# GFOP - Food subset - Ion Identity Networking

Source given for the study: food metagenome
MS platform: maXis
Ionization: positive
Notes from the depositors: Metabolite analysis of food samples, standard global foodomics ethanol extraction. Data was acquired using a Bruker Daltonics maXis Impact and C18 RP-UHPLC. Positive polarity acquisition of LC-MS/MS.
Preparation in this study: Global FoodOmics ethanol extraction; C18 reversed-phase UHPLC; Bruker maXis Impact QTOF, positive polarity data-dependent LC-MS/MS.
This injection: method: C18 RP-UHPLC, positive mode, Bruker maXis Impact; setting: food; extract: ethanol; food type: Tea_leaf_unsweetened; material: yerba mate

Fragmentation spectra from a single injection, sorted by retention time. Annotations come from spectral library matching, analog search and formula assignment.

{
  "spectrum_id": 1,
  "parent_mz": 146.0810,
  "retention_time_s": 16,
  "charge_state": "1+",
  "ions": [[82.066, 100, "C5H8N+ (loss of CH2O2 + H2O)"], [100.076, 68, "C5H10NO+ (loss of CH2O2)"], [98.097, 40], [146.082, 28, "precursor"], [128.071, 15, "C6H10NO2+ (loss of H2O)"], [80.050, 11, "C5H6N+ (loss of CH6O3)"], [84.046, 8], [67.044, 8], [144.104, 7], [86.062, 7], [83.071, 6], [99.099, 4], [70.066, 3]]
}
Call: Likely formula C6H11NO3 ([M+H]+, ion C6H12NO3+). (p = 0.99).
Structure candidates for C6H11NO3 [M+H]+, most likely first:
- O=C(O)C1CCC(O)CN1: 8%
- CN1CC(O)CC1C(=O)O: 5%
- none of these: 87%

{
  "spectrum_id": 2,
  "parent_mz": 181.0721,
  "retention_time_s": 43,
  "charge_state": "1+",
  "ions": [[138.066, 100, "C6H8N3O+ (loss of HNCO)"], [181.072, 51, "precursor"], [110.071, 27, "C5H8N3+ (loss of C2HNO2)"], [163.061, 20, "C7H7N4O+ (loss of H2O)"], [123.043, 19, "C5H5N3O+•"], [122.059, 15, "C5H6N4+•"], [108.056, 10, "C5H6N3+ (loss of C2H3NO2)"], [137.082, 10, "C6H9N4+ (loss of CO2)"], [113.035, 10, "C4H5N2O2+ (loss of C3H4N2)"], [135.066, 9, "C6H7N4+ (loss of CH2O2)"], [83.061, 7, "C4H7N2+ (loss of C3H2N2O2)"], [139.069, 6], [109.040, 4, "C5H5N2O+ (loss of C2H4N2O)"]]
}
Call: Theobromine, C7H8N4O2, [M+H]+, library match (level 2). SMILES Cn1cnc2c1c(=O)[nH]c(=O)n2C

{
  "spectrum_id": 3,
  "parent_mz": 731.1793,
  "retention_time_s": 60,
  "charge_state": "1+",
  "ions": [[377.084, 100, "C16H18NaO9+"], [163.039, 25], [378.088, 17], [215.053, 11, "C7H12NaO6+"], [185.021, 6, "C9H6NaO3+"], [359.073, 4, "C16H16NaO8+"], [164.042, 4], [197.042, 3]]
}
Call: Composition C32H36NaO18+; not identified further. (p = 1.00)

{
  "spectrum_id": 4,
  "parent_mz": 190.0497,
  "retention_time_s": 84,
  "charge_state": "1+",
  "ions": [[162.056, 100, "C9H8NO2+ (loss of CO)"], [144.045, 26, "C9H6NO+ (loss of CH2O2)"], [116.049, 23, "C8H6N+ (loss of C2H2O3)"], [163.057, 12], [89.040, 8], [134.060, 3, "C8H8NO+ (loss of C2O2)"]]
}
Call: Neutral formula C10H7NO3 ([M+H]+); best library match Kynurenic acid, SMILES C(=O)(O)c1cc(O)c2ccccc2n1. Alternative with the same formula: 1-oxo-1,2-dihydroisoquinoline-3-carboxylic acid (O=C(O)c1cc2ccccc2c(=O)[nH]1).

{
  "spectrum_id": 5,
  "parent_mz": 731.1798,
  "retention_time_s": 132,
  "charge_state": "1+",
  "ions": [[377.085, 100, "C16H18NaO9+"], [378.088, 18], [163.038, 10]]
}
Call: Composition C32H36NaO18+; not identified further. (p = 1.00)

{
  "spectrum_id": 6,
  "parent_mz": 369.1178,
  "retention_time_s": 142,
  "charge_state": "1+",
  "ions": [[177.054, 100, "C10H9O3+ (loss of C7H12O6)"], [145.029, 48, "C9H5O2+"], [178.057, 11], [146.031, 8], [117.034, 6, "C8H5O+"], [149.061, 6, "C9H9O2+"], [163.039, 6]]
}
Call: [M+H]+ of C17H20O9: 3-O-Feruloylquinic acid, COc1cc(C=CC(=O)OC2CC(O)(C(=O)O)CC(O)C2O)ccc1O, or an isomer much like it. Likely class: Organooxygen compounds. (p = 0.97).
Structure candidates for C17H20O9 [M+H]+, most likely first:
- 3-O-Feruloylquinic acid, COc1cc(C=CC(=O)OC2CC(O)(C(=O)O)CC(O)C2O)ccc1O: 35%
- COc1ccc(C=CC(=O)OC2CC(O)(C(=O)O)CC(O)C2O)cc1O: 8%
- 4-Feruloylquinic acid, COc1cc(C=CC(=O)OC2C(O)CC(O)(C(=O)O)CC2O)ccc1O: 4%
- none of these: 53%

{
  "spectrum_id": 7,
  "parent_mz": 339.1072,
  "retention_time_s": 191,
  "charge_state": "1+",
  "ions": [[147.044, 100, "C9H7O2+ (loss of C7H12O6)"], [119.050, 16, "C8H7O+"], [163.038, 12], [148.047, 11], [91.056, 3]]
}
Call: 1,3,4-trihydroxy-5-[(E)-3-(4-hydroxyphenyl)prop-2-enoyl]oxycyclohexane-1-carboxylic acid, C16H18O8, [M+H]+, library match (level 2). SMILES O=C(C=Cc1ccc(O)cc1)OC1CC(O)(C(=O)O)CC(O)C1O The spectrum does not separate it from 4-P-Coumaroylquinic acid (O=C(C=Cc1ccc(O)cc1)OC1C(O)CC(O)(C(=O)O)CC1O).

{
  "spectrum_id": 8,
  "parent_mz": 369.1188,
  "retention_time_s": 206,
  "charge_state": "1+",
  "ions": [[177.055, 100, "C10H9O3+ (loss of C7H12O6)"], [145.028, 56, "C9H5O2+"], [178.058, 11], [117.033, 10, "C8H5O+"], [149.060, 9, "C9H9O2+"], [146.031, 5], [163.039, 3]]
}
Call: [M+H]+ of C17H20O9: 3-O-Feruloylquinic acid, COc1cc(C=CC(=O)OC2CC(O)(C(=O)O)CC(O)C2O)ccc1O, or an isomer much like it. (p = 0.97).
Structure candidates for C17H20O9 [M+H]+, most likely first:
- 3-O-Feruloylquinic acid, COc1cc(C=CC(=O)OC2CC(O)(C(=O)O)CC(O)C2O)ccc1O: 46%
- COc1ccc(C=CC(=O)OC2CC(O)(C(=O)O)CC(O)C2O)cc1O: 8%
- 4-Feruloylquinic acid, COc1cc(C=CC(=O)OC2C(O)CC(O)(C(=O)O)CC2O)ccc1O: 4%
- none of these: 42%

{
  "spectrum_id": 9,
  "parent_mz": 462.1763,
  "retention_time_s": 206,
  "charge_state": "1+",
  "ions": [[163.039, 100], [121.065, 51, "C8H9O+"], [282.134, 34, "C14H20NO5+ (loss of C9H8O4)"], [246.112, 25, "C14H16NO3+"], [444.167, 12, "C23H26NO8+ (loss of H2O)"], [124.040, 10, "C6H6NO2+"], [426.154, 10, "C23H24NO7+ (loss of 2 H2O)"], [264.123, 9, "C14H18NO4+ (loss of C9H10O5)"], [145.028, 9, "C9H5O2+"], [164.043, 5], [122.064, 5], [283.136, 5], [135.043, 4], [126.057, 4], [307.088, 4], [177.053, 3], [125.045, 3], [148.074, 3]]
}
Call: Likely formula C23H27NO9 ([M+H]+, ion C23H28NO9+). Likely class: Cinnamic acids and derivatives. (p = 0.98)

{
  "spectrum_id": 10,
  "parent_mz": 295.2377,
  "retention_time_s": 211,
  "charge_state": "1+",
  "ions": [[224.165, 100, "C13H22NO2+ (loss of C4H9N)"], [152.143, 37, "C10H18N+ (loss of C7H13NO2)"], [112.113, 21, "C7H14N+ (loss of C10H17NO2)"], [295.239, 20, "precursor"], [196.169, 15, "C12H22NO+ (loss of C5H9NO)"], [168.139, 13, "C10H18NO+ (loss of C7H13NO)"], [225.167, 13], [121.101, 9, "C9H13+ (loss of C8H18N2O2)"], [249.234, 7, "C16H29N2+ (loss of CH2O2)"], [150.128, 6, "C10H16N+ (loss of C7H15NO2)"], [86.060, 6, "C4H8NO+"], [139.111, 5, "C9H15O+ (loss of C8H16N2O)"], [153.147, 5], [84.081, 5, "C5H10N+"], [267.242, 4], [95.085, 3]]
}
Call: Likely formula C17H30N2O2 ([M+H]+, ion C17H31N2O2+). (p = 0.91)

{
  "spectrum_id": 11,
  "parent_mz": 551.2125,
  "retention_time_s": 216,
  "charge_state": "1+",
  "ions": [[161.059, 100, "C10H9O2+"], [163.040, 40], [191.071, 35, "C11H11O3+"], [193.086, 28, "C11H13O3+"], [133.065, 25, "C9H9O+"], [162.062, 13], [105.072, 7], [192.076, 6], [163.075, 5, "C10H11O2+"], [291.034, 5, "C10H11O10+"], [131.050, 5, "C9H7O+"], [164.041, 4], [103.056, 4], [148.054, 4], [134.072, 4], [143.059, 4], [145.028, 4], [194.089, 4], [115.055, 4], [249.025, 3]]
}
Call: Composition C27H35O12+; not identified further. (p = 1.00)

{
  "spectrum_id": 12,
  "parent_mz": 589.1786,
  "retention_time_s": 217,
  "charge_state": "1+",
  "ions": [[163.039, 100], [253.093, 23, "C10H13N4O4+"], [427.147, 21], [337.090, 16], [164.043, 12], [428.147, 5], [181.045, 5], [207.091, 5], [139.038, 5], [589.180, 5, "precursor"], [558.015, 5], [338.094, 4], [135.043, 4], [145.027, 3], [429.153, 3]]
}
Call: Level 4: C25H23F3N8O6 | [M+H]+.

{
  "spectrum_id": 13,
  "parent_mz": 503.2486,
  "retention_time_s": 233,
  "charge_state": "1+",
  "ions": [[133.101, 100, "C10H13+"], [137.096, 70, "C9H13O+"], [191.143, 60, "C13H19O+"], [149.132, 28, "C11H17+"], [135.081, 24, "C9H11O+"], [209.153, 18, "C13H21O2+"], [134.104, 12], [192.147, 11], [173.133, 8, "C13H17+"], [138.099, 8], [107.086, 6, "C8H11+"], [163.149, 5, "C12H19+"], [121.101, 5, "C9H13+"], [109.065, 4], [163.038, 4]]
}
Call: Composition C24H39O11+; not identified further. (p = 1.00)

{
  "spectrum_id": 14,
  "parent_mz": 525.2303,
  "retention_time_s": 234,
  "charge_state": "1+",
  "ions": [[525.230, 100, "precursor"], [177.163, 8], [163.039, 5], [335.095, 4, "C11H20NaO10+ (loss of C13H18O)"], [271.098, 2, "C16H15O4+"], [333.080, 2, "C11H18NaO10+ (loss of C13H20O)"], [213.187, 2], [133.104, 1], [393.189, 1, "C19H30NaO7+ (loss of C5H8O4)"], [164.043, 1], [191.141, 1, "C11H20NaO+"], [273.123, 1], [178.166, 1], [211.172, 1], [249.029, 1], [137.096, 1, "C9H13O+"], [188.071, 1], [275.078, 1], [137.134, 1], [125.091, 1]]
}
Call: Likely formula C24H38O11 ([M+Na]+, ion C24H38NaO11+). Likely class: Fatty Acyls. This ion alone may not settle the call. (p = 0.93)

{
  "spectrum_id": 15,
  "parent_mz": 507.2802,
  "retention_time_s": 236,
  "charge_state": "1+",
  "ions": [[177.164, 100, "C13H21+"], [163.039, 32], [195.173, 20], [178.167, 17], [213.185, 16, "C13H25O2+"], [121.102, 13, "C9H13+"], [133.049, 10, "C5H9O4+"], [191.144, 10], [133.100, 9], [145.049, 8, "C6H9O4+"], [211.169, 8, "C13H23O2+"], [209.152, 8], [137.132, 7, "C10H17+"], [95.087, 7], [97.029, 7, "C5H5O2+"], [193.156, 6], [134.103, 6], [135.116, 6, "C10H15+"], [149.134, 5, "C11H17+"], [192.147, 5], [85.030, 5], [175.147, 5]]
}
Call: Composition C24H43O11+; not identified further. (p = 1.00)

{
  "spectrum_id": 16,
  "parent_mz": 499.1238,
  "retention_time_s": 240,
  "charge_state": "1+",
  "ions": [[163.039, 100], [319.082, 11, "C16H15O7+ (loss of C9H8O4)"], [164.042, 11], [145.028, 7, "C9H5O2+"], [135.044, 7, "C8H7O2+"]]
}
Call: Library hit: Isochlorogenic acid A; C25H24O12; [M+H-H2O]+; O=C(C=Cc1ccc(O)c(O)c1)OC1CC(O)(C(=O)O)CC(OC(=O)C=Cc2ccc(O)c(O)c2)C1O. Could also be Cynarin (O=C(C=Cc1ccc(O)c(O)c1)OC1CC(OC(=O)C=Cc2ccc(O)c(O)c2)(C(=O)O)CC(O)C1O).

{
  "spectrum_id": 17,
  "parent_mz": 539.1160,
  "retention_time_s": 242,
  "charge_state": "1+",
  "ions": [[163.039, 100], [377.085, 83, "C16H18NaO9+ (loss of C9H6O3)"], [539.116, 56, "precursor"], [378.089, 16], [359.072, 15], [185.022, 14, "C9H6NaO3+"], [135.044, 14, "C8H7O2+"], [215.053, 13, "C7H12NaO6+"], [145.028, 12, "C9H5O2+"], [164.042, 11], [411.061, 9], [237.006, 9], [273.028, 8], [255.018, 8], [177.092, 6, "C11H13O2+"], [521.104, 6, "C25H22NaO11+ (loss of H2O)"], [393.050, 4], [179.029, 4], [197.040, 4], [136.048, 4], [429.074, 4], [218.996, 4]]
}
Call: [M+Na]+ of C25H24O12: Isochlorogenic acid A, O=C(C=Cc1ccc(O)c(O)c1)OC1CC(O)(C(=O)O)CC(OC(=O)C=Cc2ccc(O)c(O)c2)C1O, or an isomer much like it. (p = 0.97).
Structure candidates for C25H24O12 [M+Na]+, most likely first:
- Isochlorogenic acid A, O=C(C=Cc1ccc(O)c(O)c1)OC1CC(O)(C(=O)O)CC(OC(=O)C=Cc2ccc(O)c(O)c2)C1O: 28%
- O=C(C=Cc1ccc(O)c(O)c1)OC1CC(OC(=O)C=Cc2ccc(O)c(O)c2)C(O)C(O)(C(=O)O)C1: 12%
- 1,4-Dicaffeoylquinic acid, O=C(C=Cc1ccc(O)c(O)c1)OC1C(O)CC(OC(=O)C=Cc2ccc(O)c(O)c2)(C(=O)O)CC1O: 9%
- O=C(C=Cc1ccc(O)c(O)c1)OC1CCC(OC(=O)C=Cc2ccc(O)c(O)c2)(C(=O)O)C(O)C1O: 6%
- O=C(C=Cc1ccc(O)c(O)c1)OC1CC(O)(C(=O)O)CC(O)C1OC(=O)C=Cc1cccc(O)c1O: 5%
- none of these: 40%

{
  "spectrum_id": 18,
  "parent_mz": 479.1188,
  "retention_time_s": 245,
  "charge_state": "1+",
  "ions": [[317.066, 100, "C16H13O7+ (loss of C6H10O5)"], [318.069, 17], [163.039, 15], [302.042, 7]]
}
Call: Composition C22H23O12+; not identified further. Likely class: Flavonoids. (p = 1.00)

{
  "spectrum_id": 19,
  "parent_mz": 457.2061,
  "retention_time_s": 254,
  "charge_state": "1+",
  "ions": [[133.102, 100, "C10H13+"], [137.097, 70, "C9H13O+"], [191.143, 37, "C13H19O+"], [149.133, 27, "C11H17+"], [134.105, 15], [107.086, 13, "C8H11+"], [163.037, 13], [138.100, 11], [177.163, 10, "C13H21+"], [173.135, 9], [133.075, 9], [135.079, 9], [147.114, 6], [192.147, 5], [121.065, 5, "C8H9O+"], [121.100, 5], [209.152, 5], [109.101, 4, "C8H13+"], [145.047, 4]]
}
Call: Composition C22H33O10+; not identified further. (p = 0.98)

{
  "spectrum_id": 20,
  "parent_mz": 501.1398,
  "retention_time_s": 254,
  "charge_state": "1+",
  "ions": [[163.039, 100], [147.044, 69, "C9H7O2+"], [164.042, 10], [148.047, 9], [135.044, 7, "C8H7O2+"], [145.029, 7, "C9H5O2+"], [119.049, 3]]
}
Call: Composition C25H25O11+; not identified further. Likely class: Organooxygen compounds. (p = 1.00)

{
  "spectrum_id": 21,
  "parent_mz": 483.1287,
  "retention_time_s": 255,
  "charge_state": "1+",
  "ions": [[147.044, 100, "C9H7O2+"], [163.039, 92], [319.083, 16], [145.029, 10, "C9H5O2+"], [148.046, 10], [164.041, 8], [135.047, 8], [119.049, 5, "C8H7O+"], [303.082, 5]]
}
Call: Composition C25H23O10+; not identified further. (p = 1.00)

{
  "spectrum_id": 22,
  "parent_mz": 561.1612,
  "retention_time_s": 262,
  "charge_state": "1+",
  "ions": [[207.065, 100, "C11H11O4+"], [175.039, 37, "C10H7O3+"], [208.068, 12], [147.044, 8, "C9H7O2+"], [163.038, 8], [176.042, 5]]
}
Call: Composition C27H29O13+; not identified further. (p = 1.00)

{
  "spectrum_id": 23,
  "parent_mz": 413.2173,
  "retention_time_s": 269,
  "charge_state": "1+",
  "ions": [[133.101, 100, "C10H13+"], [137.096, 67, "C9H13O+"], [191.144, 29, "C13H19O+"], [135.081, 19, "C9H11O+"], [149.133, 18, "C11H17+"], [107.086, 13, "C8H11+"], [134.104, 12], [138.097, 11], [173.131, 9], [121.102, 7, "C9H13+"], [411.340, 5], [163.040, 5]]
}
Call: Likely formula C21H32O8 ([M+H]+, ion C21H33O8+). (p = 0.98).
Structure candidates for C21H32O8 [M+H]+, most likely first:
- CC(=O)OCC1OC(OC(C)C=CC2C(C)=CC(=O)CC2(C)C)C(O)C(O)C1O: 22%
- none of these: 78%

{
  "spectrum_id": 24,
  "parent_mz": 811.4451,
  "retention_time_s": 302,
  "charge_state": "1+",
  "ions": [[437.341, 100, "C30H45O2+"], [409.346, 57, "C29H45O+"], [203.179, 44, "C15H23+"], [438.345, 44], [455.354, 33, "C30H47O3+"], [149.132, 27, "C11H17+"], [141.019, 27, "C6H5O4+"], [189.163, 25], [391.336, 23, "C29H43+"], [247.169, 22, "C16H23O2+"], [205.160, 20, "C14H21O+"], [249.185, 17, "C16H25O2+"], [201.165, 16, "C15H21+"], [177.164, 15, "C13H21+"], [207.174, 14, "C14H23O+"], [410.348, 13], [235.169, 13, "C15H23O2+"], [221.189, 13], [456.355, 12], [425.340, 11, "C29H45O2+"], [191.181, 11], [161.131, 10]]
}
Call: Likely formula C42H66O15 ([M+H]+, ion C42H67O15+). (p = 0.95)

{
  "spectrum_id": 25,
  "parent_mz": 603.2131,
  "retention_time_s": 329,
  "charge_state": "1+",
  "ions": [[129.055, 100, "C6H9O3+"], [147.065, 88, "C6H11O4+"], [145.050, 45, "C6H9O4+"], [133.050, 43, "C5H9O4+"], [85.029, 43, "C4H5O2+"], [163.039, 35], [225.077, 29], [127.039, 26, "C6H7O3+"], [115.041, 20], [243.086, 17, "C11H15O6+"], [111.044, 17, "C6H7O2+"], [97.028, 16, "C5H5O2+"], [279.106, 13], [169.049, 12, "C8H9O4+"], [199.061, 11, "C9H11O5+"], [273.098, 10, "C12H17O7+"], [255.087, 9, "C12H15O6+"], [203.181, 9, "C15H23+"], [325.096, 9], [171.065, 9, "C8H11O4+"], [309.118, 9, "C12H21O9+"], [261.097, 9, "C11H17O7+"]]
}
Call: Composition C23H39O18+; not identified further. (p = 0.93)

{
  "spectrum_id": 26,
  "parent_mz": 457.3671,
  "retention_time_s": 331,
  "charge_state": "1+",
  "ions": [[203.180, 100, "C15H23+"], [411.362, 99, "C29H47O+ (loss of CH2O2)"], [163.149, 90, "C12H19+"], [191.179, 86, "C14H23+"], [189.164, 81, "C14H21+"], [121.101, 43, "C9H13+"], [135.116, 35, "C10H15+"], [231.213, 34], [412.366, 33], [161.133, 33, "C12H17+"], [147.116, 31, "C11H15+"], [145.049, 30], [175.148, 30, "C13H19+"], [177.164, 30, "C13H21+"], [149.132, 29, "C11H17+"], [297.256, 27], [109.102, 27, "C8H13+"], [133.103, 27], [133.048, 27], [119.085, 25, "C9H11+"], [85.030, 24], [249.184, 23]]
}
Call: Formula C30H48O3, ion [M+H]+. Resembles Oleanolic acid (CC1(C)CCC2(C(=O)O)CCC3(C)C(=CCC4C5(C)CCC(O)C(C)(C)C5CCC43C)C2C1) but not peak for peak; possibly an isomer. The isomer Ursolic acid (CC1CCC2(C(=O)O)CCC3(C)C(=CCC4C5(C)CCC(O)C(C)(C)C5CCC43C)C2C1C) fits about as well.
